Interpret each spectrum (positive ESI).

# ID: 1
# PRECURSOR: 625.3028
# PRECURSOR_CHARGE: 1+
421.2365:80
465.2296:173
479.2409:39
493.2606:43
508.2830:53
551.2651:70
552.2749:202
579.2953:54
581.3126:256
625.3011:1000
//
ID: Likely formula C36H40N4O6 ([M+H]+, ion C36H41N4O6+). RT 11.0 min.
Possible structures for C36H40N4O6 [M+H]+ (probability): C=Cc1c(C)c2cc3nc(c(CC(=O)OC)c4nc(cc5[nH]c(cc1[nH]2)c(C)c5CC)C(C)=C4C(=O)O)C(CCC(=O)OC)C3C (22%) | none of these (78%)
Assigned peaks: 421.2365 C25H31N3O3+• | 465.2296 C29H29N4O2+ | 479.2409 C27H33N3O5+• | 493.2606 C31H33N4O2+ | 551.2651 C33H35N4O4+ | 552.2749 C35H38NO5+ | 581.3126 C35H41N4O4+ | 625.3011 precursor

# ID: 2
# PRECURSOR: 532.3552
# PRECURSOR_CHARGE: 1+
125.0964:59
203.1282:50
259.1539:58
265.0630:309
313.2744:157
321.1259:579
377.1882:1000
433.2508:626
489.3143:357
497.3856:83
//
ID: C31H51NO4P+ fits the precursor and fragments; [M+H]+ of C31H50NO4P. Structure not assigned. RT 12.0 min.
Assigned peaks: 125.0964 C8H13O+ | 265.0630 C13H14O4P+ | 321.1259 C17H22O4P+ | 377.1882 C21H30O4P+ | 433.2508 C25H38O4P+ | 489.3143 C29H46O4P+

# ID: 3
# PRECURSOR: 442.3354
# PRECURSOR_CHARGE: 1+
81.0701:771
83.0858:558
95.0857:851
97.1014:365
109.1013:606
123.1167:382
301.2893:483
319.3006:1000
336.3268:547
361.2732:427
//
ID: Formula C25H47NO3S ([M+H]+), rings plus double bonds: 3. No structure assigned. RT 11.5 min.
Assigned peaks: 81.0701 C6H9+ | 83.0858 C6H11+ | 95.0857 C7H11+ | 97.1014 C7H13+ | 109.1013 C8H13+ | 123.1167 C9H15+ | 301.2893 C22H37+ | 319.3006 C22H39O+ | 336.3268 C22H42NO+

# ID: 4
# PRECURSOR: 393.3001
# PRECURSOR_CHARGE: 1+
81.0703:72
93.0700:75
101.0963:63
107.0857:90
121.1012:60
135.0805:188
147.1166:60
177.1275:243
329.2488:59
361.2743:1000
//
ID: Ion formula C24H41O4+; adduct and structure open. RT 11.4 min.
Assigned peaks: 81.0703 C6H9+ | 93.0700 C7H9+ | 101.0963 C6H13O+ | 107.0857 C8H11+ | 121.1012 C9H13+ | 135.0805 C9H11O+ | 147.1166 C11H15+ | 177.1275 C12H17O+ | 329.2488 C22H33O2+ | 361.2743 C23H37O3+

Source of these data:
Source given for the study: environmental samples
Mass spectrometer: Q Exactive
Extract: solid phase extraction (PPL), methanol
Material: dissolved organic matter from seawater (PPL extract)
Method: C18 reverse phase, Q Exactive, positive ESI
Study: Lab ETNP 2017 and 2018
